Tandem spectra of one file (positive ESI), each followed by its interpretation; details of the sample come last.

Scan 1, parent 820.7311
93.070|3.2
95.085|36.1 [C7H11+]
97.101|13.9 [C7H13+]
107.085|3.8
109.101|25.8 [C8H13+]
111.116|7.8 [C8H15+]
121.101|12.1 [C9H13+]
123.116|18.4 [C9H15+]
125.131|2.1
135.116|12.6 [C10H15+]
137.132|7.7 [C10H17+]
147.115|2.1
149.132|6.3 [C11H17+]
151.147|4.0
163.147|3.9
165.162|3.5
183.173|6.5 [C12H23O+]
211.204|12.2 [C14H27O+]
237.219|5.3 [C16H29O+]
239.235|8.2 [C16H31O+]
245.225|3.2
247.240|4.6 [C18H31+]
263.235|10.1 [C18H31O+]
265.251|17.8 [C18H33O+]
285.240|3.7
313.273|3.3
339.286|2.8
495.438|5.9 [C31H59O4+]
521.453|100.0 [C33H61O4+]
523.469|65.0 [C33H63O4+]
547.468|70.2 [C35H63O4+]
549.484|38.7 [C35H65O4+]
575.500|80.2 [C37H67O4+]
577.514|4.1 [C37H69O4+]
603.531|39.0 [C39H71O4+]
-> Lipid: TG 48:2 (C51H94O6, [M+NH4]+). Elutes at 69.1 min.

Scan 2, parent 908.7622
91.054|27.7 [C7H7+]
93.069|24.4 [C7H9+]
95.085|57.6 [C7H11+]
97.101|11.2 [C7H13+]
105.069|23.5 [C8H9+]
107.085|21.3 [C8H11+]
109.101|38.3 [C8H13+]
117.069|21.8 [C9H9+]
119.085|28.8 [C9H11+]
121.100|30.7 [C9H13+]
123.116|22.4 [C9H15+]
129.069|10.5 [C10H9+]
131.085|34.7 [C10H11+]
133.100|29.9 [C10H13+]
135.116|20.4 [C10H15+]
137.131|12.8 [C10H17+]
145.100|21.4 [C11H13+]
147.116|19.9 [C11H15+]
149.131|12.1 [C11H17+]
159.116|18.7 [C12H15+]
161.131|14.1 [C12H17+]
171.115|11.8 [C13H15+]
173.131|14.3 [C13H17+]
175.147|12.7 [C13H19+]
201.162|31.2 [C15H21+]
215.178|11.9 [C16H23+]
239.235|11.3 [C16H31O+]
263.235|18.2 [C18H31O+]
281.224|13.1 [C21H29+]
299.235|16.0 [C21H31O+]
313.272|31.3 [C19H37O3+]
337.272|27.1 [C21H37O3+]
575.500|100.0 [C37H67O4+]
587.499|13.1 [C38H67O4+]
611.499|48.5 [C40H67O4+]
635.499|36.5 [C42H67O4+]
-> triacylglycerol; TG 55:7; C58H98O6; [M+NH4]+. Elutes at 68.9 min.

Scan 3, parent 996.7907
91.054|73.9 [C7H7+]
93.069|61.0 [C7H9+]
95.085|77.1 [C7H11+]
97.101|17.0 [C7H13+]
105.069|64.3 [C8H9+]
107.085|44.2 [C8H11+]
109.101|47.1 [C8H13+]
117.069|53.6 [C9H9+]
119.085|63.1 [C9H11+]
121.100|58.4 [C9H13+]
123.116|16.6 [C9H15+]
129.069|33.3 [C10H9+]
131.085|80.1 [C10H11+]
133.100|43.3 [C10H13+]
135.116|40.5 [C10H15+]
143.084|28.5 [C11H11+]
145.100|65.9 [C11H13+]
147.116|31.3 [C11H15+]
149.132|15.0 [C11H17+]
157.100|22.4 [C12H13+]
159.116|41.9 [C12H15+]
161.131|23.9 [C12H17+]
169.100|17.9 [C13H13+]
171.116|25.0 [C13H15+]
173.131|28.0 [C13H17+]
185.131|19.6 [C14H17+]
187.146|16.2 [C14H19+]
199.146|14.8 [C15H19+]
201.162|40.5 [C15H21+]
211.147|13.5 [C16H19+]
265.250|18.5 [C18H33O+]
311.235|13.4 [C22H31O+]
339.285|19.7
649.512|35.8
651.530|100.0 [C43H71O4+]
697.511|27.8
-> Lipid: TG 62:12 (C65H102O6, [M+NH4]+). Elutes at 68.9 min.

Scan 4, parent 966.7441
91.054|100.0 [C7H7+]
93.069|59.0 [C7H9+]
95.085|76.8 [C7H11+]
105.069|62.6 [C8H9+]
107.085|41.7 [C8H11+]
109.101|37.7 [C8H13+]
117.069|55.5 [C9H9+]
119.085|70.2 [C9H11+]
121.101|53.1 [C9H13+]
123.116|20.7 [C9H15+]
129.069|27.3 [C10H9+]
131.085|77.1 [C10H11+]
133.100|54.6 [C10H13+]
135.116|33.4 [C10H15+]
141.069|16.5 [C11H9+]
143.084|22.2 [C11H11+]
145.100|42.3 [C11H13+]
147.116|26.9 [C11H15+]
149.131|17.0 [C11H17+]
157.100|32.9 [C12H13+]
159.116|45.6 [C12H15+]
161.132|32.3 [C12H17+]
169.100|12.8 [C13H13+]
171.116|28.2 [C13H15+]
173.131|33.7 [C13H17+]
175.147|18.4 [C13H19+]
183.115|17.9 [C14H15+]
185.131|17.8 [C14H17+]
187.147|15.9 [C14H19+]
199.145|12.2
201.162|47.9 [C15H21+]
211.146|11.8 [C16H19+]
263.235|16.0 [C18H31O+]
337.271|54.6 [C21H37O3+]
621.482|46.5 [C41H65O4+]
647.499|46.6 [C43H67O4+]
-> [M+NH4]+ of TG 60:13, C63H96O6 (rule-based lipid annotation). Elutes at 67.2 min.

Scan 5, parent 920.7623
91.054|43.5 [C7H7+]
93.069|41.5 [C7H9+]
95.085|80.0 [C7H11+]
105.069|35.6 [C8H9+]
107.085|35.3 [C8H11+]
109.101|46.2 [C8H13+]
117.069|26.3 [C9H9+]
119.085|47.9 [C9H11+]
121.100|55.9 [C9H13+]
123.116|34.9 [C9H15+]
129.069|14.6 [C10H9+]
131.085|39.1 [C10H11+]
133.100|53.3 [C10H13+]
135.116|35.4 [C10H15+]
137.132|15.6 [C10H17+]
145.100|26.1 [C11H13+]
147.116|31.5 [C11H15+]
149.131|17.2 [C11H17+]
159.116|20.2 [C12H15+]
161.131|30.0 [C12H17+]
171.116|16.4 [C13H15+]
173.131|20.0 [C13H17+]
175.147|24.0 [C13H19+]
185.131|16.3 [C14H17+]
189.162|17.1 [C14H21+]
201.162|29.6 [C15H21+]
203.178|43.4 [C15H23+]
263.235|30.6 [C18H31O+]
269.225|19.2 [C20H29+]
337.272|70.5 [C21H37O3+]
339.287|18.3 [C21H39O3+]
573.485|28.4 [C37H65O4+]
599.499|100.0 [C39H67O4+]
601.515|51.3 [C39H69O4+]
623.499|47.5 [C41H67O4+]
625.515|23.2 [C41H69O4+]
-> triacylglycerol; TG 56:8; C59H98O6; [M+NH4]+. Elutes at 68.6 min.

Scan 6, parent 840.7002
293.157|5.2
311.183|9.4 [C17H27O5+]
495.403|100.0 [C30H55O5+]
496.115|3.9
567.436|12.5 [C37H59O4+]
595.457|2.3
623.494|11.0
823.697|20.8 [C53H93NO5+•]
-> Ion formula C53H94NO6+; adduct and structure open. Class: Glycerolipids. (p = 0.96). Elutes at 67.9 min.

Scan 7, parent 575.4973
91.054|6.5 [C7H7+]
93.069|17.0 [C7H9+]
95.085|100.0 [C7H11+]
97.065|2.8
97.101|21.4 [C7H13+]
99.080|3.7
105.070|6.7 [C8H9+]
107.085|15.9 [C8H11+]
109.101|63.1 [C8H13+]
111.080|2.8
111.116|8.6 [C8H15+]
113.095|2.3
119.085|7.5 [C9H11+]
121.101|24.8 [C9H13+]
123.116|38.4 [C9H15+]
133.100|12.4 [C10H13+]
135.116|19.8 [C10H15+]
137.132|18.1 [C10H17+]
139.111|2.7
147.116|9.2 [C11H15+]
149.132|12.6 [C11H17+]
151.147|8.2 [C11H19+]
153.127|2.4
161.131|10.7 [C12H17+]
163.147|8.8 [C12H19+]
165.163|3.6
175.147|7.8 [C13H19+]
177.163|2.9
189.162|4.0
221.224|2.3
239.235|13.6 [C16H31O+]
245.225|8.1 [C18H29+]
263.235|25.4 [C18H31O+]
265.250|2.2
313.271|2.8
575.500|77.8 [C37H67O4+ (precursor)]
-> Likely formula C37H68O5 ([M+H-H2O]+, ion C37H67O4+). Class: Glycerolipids. (p = 0.95). Elutes at 68.2 min.

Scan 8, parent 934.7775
91.054|29.0 [C7H7+]
93.069|31.0 [C7H9+]
95.085|57.4 [C7H11+]
97.101|14.3 [C7H13+]
105.069|21.8 [C8H9+]
107.085|23.5 [C8H11+]
109.101|40.2 [C8H13+]
117.069|23.4 [C9H9+]
119.085|26.2 [C9H11+]
121.100|42.2 [C9H13+]
123.116|21.0 [C9H15+]
129.069|11.8 [C10H9+]
131.085|33.5 [C10H11+]
133.100|25.1 [C10H13+]
135.116|32.7 [C10H15+]
145.100|24.3 [C11H13+]
147.116|16.8 [C11H15+]
149.131|20.5 [C11H17+]
159.116|21.5 [C12H15+]
161.131|18.6 [C12H17+]
163.147|12.0 [C12H19+]
173.131|15.8 [C13H17+]
175.147|14.9 [C13H19+]
185.132|11.9 [C14H17+]
199.147|13.0 [C15H19+]
201.162|25.8 [C15H21+]
263.235|19.3 [C18H31O+]
265.251|16.7 [C18H33O+]
281.224|12.7 [C21H29+]
299.235|16.4 [C21H31O+]
337.271|29.6 [C21H37O3+]
339.287|20.5 [C21H39O3+]
587.501|12.1 [C38H67O4+]
601.515|100.0 [C39H69O4+]
635.498|37.4 [C42H67O4+]
637.514|43.1 [C42H69O4+]
-> Level 3: TG 57:8 | C60H100O6 | [M+NH4]+. Sum composition; the individual chains are not resolved. Elutes at 68.9 min.

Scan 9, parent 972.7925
269.207|2.2
293.247|2.6
311.226|4.2
313.256|4.1
339.220|5.6
387.340|2.4
623.483|4.2
625.558|31.9
627.550|100.0 [C38H75O6+]
629.573|7.2
647.503|5.3
649.541|13.6 [C43H71NO3+•]
651.536|43.4 [C46H69NO+•]
652.179|2.9
653.620|11.8 [C45H81O2+]
673.525|20.5 [C41H71NO6+•]
675.625|5.0 [C44H83O4+]
699.538|13.1 [C43H73NO6+•]
937.865|6.1
955.751|91.6
956.662|3.5
-> Ion formula C63H106NO6+; adduct and structure open. (p = 0.93). Elutes at 69.2 min.

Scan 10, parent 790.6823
93.069|3.9
95.085|27.2 [C7H11+]
97.101|7.8 [C7H13+]
107.085|4.9 [C8H11+]
109.101|19.3 [C8H13+]
111.116|3.4
119.085|2.3
121.100|12.1 [C9H13+]
123.116|12.3 [C9H15+]
124.999|2.6
133.100|3.4
135.116|12.2 [C10H15+]
137.132|6.0 [C10H17+]
147.116|2.4
149.131|6.0 [C11H17+]
155.142|2.4
161.132|2.9
163.147|3.7
165.163|2.6
175.147|2.8
183.173|11.1 [C12H23O+]
184.072|100.0
185.076|8.1
186.076|2.7
219.209|5.0 [C16H27+]
237.220|11.7 [C16H29O+]
245.225|3.4
257.209|3.4
263.235|10.6 [C18H31O+]
311.257|2.3
491.407|9.1 [C31H55O4+]
493.422|60.5 [C31H57O4+]
519.438|61.4 [C33H59O4+]
547.468|9.1 [C35H63O4+]
573.484|45.1 [C37H65O4+]
601.514|5.5 [C39H69O4+ loss of C10H23NO2]
-> [M+NH4]+ of TG 46:3, C49H88O6 (rule-based lipid annotation). Elutes at 67.1 min.

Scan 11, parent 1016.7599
91.054|100.0 [C7H7+]
93.069|53.6 [C7H9+]
95.085|36.5 [C7H11+]
105.069|70.6 [C8H9+]
107.085|32.0 [C8H11+]
109.101|23.2 [C8H13+]
115.054|12.3 [C9H7+]
117.069|61.7 [C9H9+]
119.085|63.2 [C9H11+]
121.100|38.5 [C9H13+]
129.069|37.4 [C10H9+]
131.085|88.8 [C10H11+]
133.100|59.1 [C10H13+]
135.116|21.8 [C10H15+]
141.069|11.0 [C11H9+]
143.085|24.3 [C11H11+]
145.100|61.6 [C11H13+]
147.116|26.1 [C11H15+]
155.085|10.8 [C12H11+]
157.100|29.1 [C12H13+]
159.116|51.9 [C12H15+]
161.131|20.4 [C12H17+]
169.100|14.0 [C13H13+]
171.116|20.9 [C13H15+]
173.131|29.4 [C13H17+]
183.115|10.7 [C14H15+]
185.131|27.0 [C14H17+]
187.146|13.7 [C14H19+]
197.132|10.5 [C15H17+]
199.147|11.0 [C15H19+]
201.162|48.3 [C15H21+]
211.147|12.3 [C16H19+]
267.209|10.3 [C20H27+]
387.287|23.8 [C25H39O3+]
671.500|14.8 [C45H67O4+]
697.514|25.7 [C47H69O4+]
-> Likely formula C67H98O6 ([M+NH4]+, ion C67H102NO6+). Class: Glycerolipids. (p = 0.96). Elutes at 67.1 min.

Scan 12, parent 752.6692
364.313|4.9
389.284|2.6
392.354|3.4
439.382|16.5
453.390|38.4 [C28H53O4+]
465.385|6.4
467.406|100.0 [C29H55O4+]
468.138|3.9
479.412|35.7
481.397|20.0
493.410|25.1 [C30H55NO4+•]
495.446|6.2
507.461|48.4
509.439|4.2
521.465|5.4
535.468|68.0 [C34H63O4+]
549.516|5.9
563.517|73.5
577.503|3.1
611.512|2.2
735.645|23.0 [C46H87O6+ loss of NH3]
-> Ion formula C46H90NO6+; adduct and structure open. (p = 0.98). Elutes at 67.6 min.

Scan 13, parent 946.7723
311.215|2.8
313.214|8.4 [C21H29O2+]
314.215|5.6
337.187|3.4
339.238|2.2
573.592|2.9
597.527|2.7
599.502|22.9
600.497|20.8 [C38H66NO4+]
601.518|24.5
621.469|2.8
623.511|14.1 [C37H69NO6+•]
624.513|22.6
625.507|50.5
626.435|2.5
627.549|11.9 [C38H75O6+]
647.567|7.7
649.514|18.6 [C43H69O4+]
651.519|10.1 [C42H69NO4+•]
672.511|3.2
673.517|7.2 [C45H69O4+]
675.549|3.2
911.733|8.7
929.718|100.0
-> Level 4: C61H104NO6+. Elutes at 68.8 min.

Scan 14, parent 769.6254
95.085|3.6 [C7H11+]
97.101|0.7 [C7H13+]
109.100|3.0 [C8H13+]
121.100|0.7 [C9H13+]
123.116|1.6 [C9H15+]
137.132|0.7 [C10H17+]
155.142|0.6
183.173|2.0 [C12H23O+]
184.072|1.9 [C9H12O4+•]
211.204|1.4 [C14H27O+]
263.235|1.5 [C18H31O+]
303.226|1.0
465.393|1.0 [C29H53O4+]
467.406|14.7
487.376|0.9 [C31H51O4+]
489.388|9.9 [C29H54NaO4+]
491.407|1.9 [C31H55O4+]
493.415|0.9
513.388|1.9 [C31H54NaO4+]
515.402|1.0 [C31H56NaO4+]
519.437|10.6
541.419|10.6 [C33H58NaO4+]
547.468|11.2
569.450|11.3 [C35H62NaO4+]
575.500|2.7
597.482|2.6 [C37H66NaO4+ loss of C10H20O2]
769.627|100.0 [C47H86NaO6+ (precursor)]
-> Likely formula C47H86O6 ([M+Na]+, ion C47H86NaO6+). Class: Glycerolipids. (p = 0.92). Elutes at 67.1 min.

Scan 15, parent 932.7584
91.054|35.9 [C7H7+]
93.069|37.4 [C7H9+]
95.085|70.2 [C7H11+]
105.069|28.1 [C8H9+]
107.085|25.8 [C8H11+]
109.101|39.5 [C8H13+]
117.069|26.4 [C9H9+]
119.085|33.7 [C9H11+]
121.100|40.6 [C9H13+]
123.116|31.3 [C9H15+]
129.069|11.6 [C10H9+]
131.085|34.4 [C10H11+]
133.100|35.6 [C10H13+]
135.116|28.3 [C10H15+]
137.132|11.6 [C10H17+]
145.100|22.7 [C11H13+]
147.116|22.6 [C11H15+]
149.131|18.9 [C11H17+]
159.116|23.2 [C12H15+]
161.132|22.6 [C12H17+]
163.147|12.0 [C12H19+]
171.116|13.5 [C13H15+]
173.131|17.6 [C13H17+]
175.147|17.1 [C13H19+]
185.131|13.1 [C14H17+]
187.147|13.3 [C14H19+]
199.147|11.6 [C15H19+]
201.162|31.4 [C15H21+]
215.178|10.7 [C16H23+]
245.224|13.2 [C18H29+]
263.235|32.7 [C18H31O+]
281.223|12.2
299.235|16.3 [C21H31O+]
337.271|41.4 [C21H37O3+]
599.498|100.0 [C39H67O4+]
635.499|72.5 [C42H67O4+]
-> Level 3: TG 57:9 | C60H98O6 | [M+NH4]+. Elutes at 68.2 min.

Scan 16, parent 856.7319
91.054|20.0 [C7H7+]
93.069|17.0 [C7H9+]
95.085|48.0 [C7H11+]
97.101|15.0 [C7H13+]
105.069|14.4 [C8H9+]
107.085|10.8 [C8H11+]
109.101|33.9 [C8H13+]
117.069|16.8 [C9H9+]
119.085|18.2 [C9H11+]
121.100|21.0 [C9H13+]
123.116|17.3 [C9H15+]
131.085|22.1 [C10H11+]
133.100|15.7 [C10H13+]
135.116|15.5 [C10H15+]
137.132|12.0 [C10H17+]
145.100|17.1 [C11H13+]
147.116|14.8 [C11H15+]
159.116|17.7 [C12H15+]
161.131|9.6 [C12H17+]
171.115|10.9 [C13H15+]
173.131|11.9 [C13H17+]
184.072|100.0
185.131|11.1 [C14H17+]
201.162|19.5 [C15H21+]
211.204|14.0 [C14H27O+]
215.179|10.5 [C16H23+]
239.235|10.0 [C16H31O+]
285.241|26.0 [C17H33O3+]
299.235|11.2 [C21H31O+]
313.272|20.4 [C19H37O3+]
509.454|12.9 [C32H61O4+]
523.469|88.5 [C33H63O4+]
535.468|20.4 [C34H63O4+]
583.467|34.6 [C38H63O4+]
611.498|36.2 [C40H67O4+]
856.741|25.0 [C54H98NO6+ (precursor)]
-> Level 3: TG 51:5 | C54H94O6 | [M+NH4]+. Only the total of carbons and double bonds is known. Elutes at 68.6 min.

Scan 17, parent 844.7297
91.054|4.1 [C7H7+]
93.069|4.3 [C7H9+]
95.085|16.4 [C7H11+]
97.100|3.3
105.069|4.5 [C8H9+]
107.085|3.1
109.100|10.2 [C8H13+]
119.085|6.9 [C9H11+]
121.100|6.0 [C9H13+]
123.116|5.7 [C9H15+]
131.085|3.8
133.100|6.1 [C10H13+]
135.116|3.4
137.132|3.1
145.100|3.3
147.116|4.3 [C11H15+]
149.131|2.7
159.115|2.9
161.131|5.6 [C12H17+]
163.147|3.1
175.146|3.0
184.072|100.0
203.178|6.0 [C15H23+]
239.235|6.0 [C16H31O+]
241.193|2.9
269.224|3.7
285.240|5.4 [C17H33O3+]
313.271|13.8 [C19H37O3+]
495.436|4.8 [C31H59O4+]
523.468|23.8 [C33H63O4+]
547.468|2.9
549.485|5.9 [C35H65O4+]
551.498|15.6 [C35H67O4+]
571.467|22.4 [C37H63O4+]
575.496|3.7
599.499|8.1 [C39H67O4+]
-> [M+NH4]+ of TG 50:4, C53H94O6 (rule-based lipid annotation). Elutes at 68.9 min.

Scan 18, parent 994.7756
91.054|49.6 [C7H7+]
93.069|39.0 [C7H9+]
95.085|47.3 [C7H11+]
97.101|12.6 [C7H13+]
105.069|36.6 [C8H9+]
107.085|26.5 [C8H11+]
109.101|28.2 [C8H13+]
117.069|33.9 [C9H9+]
119.085|43.7 [C9H11+]
121.101|38.5 [C9H13+]
129.069|22.4 [C10H9+]
131.085|48.5 [C10H11+]
133.100|28.7 [C10H13+]
135.116|29.7 [C10H15+]
141.069|10.6 [C11H9+]
143.085|19.5 [C11H11+]
145.100|39.0 [C11H13+]
147.116|16.7 [C11H15+]
149.132|13.1 [C11H17+]
155.085|10.3 [C12H11+]
157.100|17.7 [C12H13+]
159.116|22.5 [C12H15+]
161.132|12.8 [C12H17+]
169.099|9.7
171.116|23.9 [C13H15+]
173.131|14.6 [C13H17+]
183.115|14.3 [C14H15+]
185.132|12.3 [C14H17+]
199.147|12.8 [C15H19+]
201.162|17.5 [C15H21+]
211.147|10.2 [C16H19+]
213.162|10.5 [C16H21+]
265.251|14.6 [C18H33O+]
293.225|13.7 [C22H29+]
339.287|25.0 [C21H39O3+]
649.515|100.0 [C43H69O4+]
-> Level 3: TG 62:13 | C65H100O6 | [M+NH4]+. Sum composition; the individual chains are not resolved. Elutes at 68.5 min.

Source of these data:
Source: Mus musculus
This injection: strain: C57BL/6J; method: LC-MS/MS lipidomics, HSS T3 column, Velos Orbitrap, positive mode; material: lung
Project: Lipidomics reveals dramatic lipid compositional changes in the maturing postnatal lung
